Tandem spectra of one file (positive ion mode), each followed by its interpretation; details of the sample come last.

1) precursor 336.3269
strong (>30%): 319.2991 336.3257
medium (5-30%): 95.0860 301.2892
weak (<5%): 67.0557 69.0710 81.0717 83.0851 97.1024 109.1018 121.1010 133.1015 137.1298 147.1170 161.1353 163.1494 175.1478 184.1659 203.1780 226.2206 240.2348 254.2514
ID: Ion formula C22H42NO+; adduct and structure open. Estimated probability 0.98. Retention time: 3.8 min.
Peak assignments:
  336.3257 C22H42NO+ (precursor)
  319.2991 C22H39O+ (NH3 lost)
  301.2892 C22H37+ (H2O + NH3 lost)
  175.1478 C13H19+
  147.1170 C11H15+
  133.1015 C10H13+
  121.1010 C9H13+
  109.1018 C8H13+
  95.0860 C7H11+
  83.0851 C6H11+

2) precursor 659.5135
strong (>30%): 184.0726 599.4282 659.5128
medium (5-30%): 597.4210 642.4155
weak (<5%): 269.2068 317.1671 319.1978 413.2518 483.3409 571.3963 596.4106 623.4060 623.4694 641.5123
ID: Fragments are those of a sphingomyelin. Mass fits SM 31:2;O2, C36H71N2O6P, as [M+H]+. Retention time: 4.1 min.
Peak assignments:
  659.5128 C36H72N2O6P+ (precursor)
  599.4282 C33H62NO6P+•
  184.0726 C5H15NO4P+

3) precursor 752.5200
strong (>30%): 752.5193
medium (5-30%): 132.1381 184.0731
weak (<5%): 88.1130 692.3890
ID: Fragments are those of a phosphatidylcholine. Mass fits PC 34:5, C42H74NO8P, as [M+H]+. Retention time: 4.9 min.
Peak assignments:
  752.5193 C42H75NO8P+ (precursor)
  184.0731 C5H15NO4P+
  132.1381 C7H18NO+
  88.1130 C5H14N+

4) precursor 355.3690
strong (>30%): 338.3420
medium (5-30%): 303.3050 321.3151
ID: Tentative composition C22H47N2O+. Estimated probability 0.81. Retention time: 4.5 min.
Peak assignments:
  338.3420 C22H44NO+ (NH3 lost)

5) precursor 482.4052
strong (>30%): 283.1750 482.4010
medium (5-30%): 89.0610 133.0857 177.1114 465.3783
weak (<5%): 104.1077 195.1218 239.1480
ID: Unknown. Retention time: 2.0 min.

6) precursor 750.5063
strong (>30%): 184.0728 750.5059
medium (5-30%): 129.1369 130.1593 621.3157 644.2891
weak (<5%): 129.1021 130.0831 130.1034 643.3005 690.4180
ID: phosphatidylcholine; PC 34:6; C42H72NO8P; [M+H]+. Retention time: 4.7 min.
Peak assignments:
  750.5059 C42H73NO8P+ (precursor)
  184.0728 C5H15NO4P+
  130.1593 C8H20N+

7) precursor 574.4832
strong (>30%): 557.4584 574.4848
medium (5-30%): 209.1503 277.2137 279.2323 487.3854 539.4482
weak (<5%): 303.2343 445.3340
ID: Ion formula C36H64NO4+; adduct and structure open. Estimated probability 0.99. Retention time: 3.7 min.
Peak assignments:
  574.4848 C36H64NO4+ (precursor)
  557.4584 C36H61O4+ (NH3 lost)
  539.4482 C36H59O3+ (H2O + NH3 lost)
  445.3340 C28H45O4+
  279.2323 C18H31O2+

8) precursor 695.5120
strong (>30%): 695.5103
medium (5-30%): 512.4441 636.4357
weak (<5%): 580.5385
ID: C37H73N2NaO6P+; most likely C37H73N2O6P as [M+Na]+. No structure assigned. Likely class: Sphingolipids. Estimated probability 0.99. Retention time: 4.5 min.
Peak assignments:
  695.5103 C37H73N2NaO6P+ (precursor)
  636.4357 C34H64NNaO6P+ (C3H9N lost)

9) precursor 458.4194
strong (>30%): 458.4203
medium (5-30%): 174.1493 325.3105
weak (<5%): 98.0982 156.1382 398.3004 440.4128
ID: C27H56NO4+; most likely C27H55NO4 as [M+H]+. No structure assigned. Likely class: Fatty Acyls. Estimated probability 0.94. Retention time: 4.9 min.
Candidates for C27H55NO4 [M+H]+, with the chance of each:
  CCCCCCCCCCCCCCCCCC(=O)OC(C)CN(CC(C)O)CC(C)O (in silico): 10%
  other: 90%
Peak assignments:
  458.4203 C27H56NO4+ (precursor)
  440.4128 C27H54NO3+ (H2O lost)
  325.3105 C21H41O2+
  174.1493 C9H20NO2+
  156.1382 C9H18NO+

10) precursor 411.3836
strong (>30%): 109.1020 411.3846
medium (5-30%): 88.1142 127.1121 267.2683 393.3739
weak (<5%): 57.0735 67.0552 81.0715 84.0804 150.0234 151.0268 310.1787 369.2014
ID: Ion formula C26H51O3+; adduct and structure open. Likely class: Fatty Acyls. Estimated probability 1.00. Retention time: 4.6 min.
Peak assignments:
  411.3846 C26H51O3+ (precursor)
  393.3739 C26H49O2+ (H2O lost)
  267.2683 C18H35O+
  127.1121 C8H15O+
  109.1020 C8H13+
  67.0552 C5H7+

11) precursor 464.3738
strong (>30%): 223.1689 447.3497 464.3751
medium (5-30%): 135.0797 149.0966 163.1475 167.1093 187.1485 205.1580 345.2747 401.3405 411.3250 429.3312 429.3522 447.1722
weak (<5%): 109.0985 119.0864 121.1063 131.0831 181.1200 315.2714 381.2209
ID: Tentative composition C28H50NO4+. Estimated probability 0.81. Retention time: 1.6 min.
Peak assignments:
  464.3751 C28H50NO4+ (precursor)
  447.3497 C28H47O4+ (NH3 lost)
  411.3250 C28H43O2+ (2 H2O + NH3 lost)
  401.3405 C27H45O2+ (CH5NO2 lost)
  223.1689 C14H23O2+
  205.1580 C14H21O+
  187.1485 C14H19+
  163.1475 C12H19+
  149.0966 C10H13O+
  135.0797 C9H11O+
  119.0864 C9H11+

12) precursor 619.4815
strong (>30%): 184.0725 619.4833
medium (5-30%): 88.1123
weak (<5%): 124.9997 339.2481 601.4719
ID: Lipid: SM 28:1;O2 (C33H67N2O6P, [M+H]+). Retention time: 3.5 min.
Peak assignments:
  619.4833 C33H68N2O6P+ (precursor)
  601.4719 C33H66N2O5P+ (H2O lost)
  184.0725 C5H15NO4P+
  88.1123 C5H14N+

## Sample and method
Source: Homo sapiens
Study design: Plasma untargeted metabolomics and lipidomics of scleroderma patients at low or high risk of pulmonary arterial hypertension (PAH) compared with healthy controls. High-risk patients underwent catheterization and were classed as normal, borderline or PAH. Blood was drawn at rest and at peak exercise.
This injection: clinical group: scleroderma, low risk of PAH; method: reversed-phase LC-MS, positive mode, QTOF; treatment: peak exercise; material: plasma
Data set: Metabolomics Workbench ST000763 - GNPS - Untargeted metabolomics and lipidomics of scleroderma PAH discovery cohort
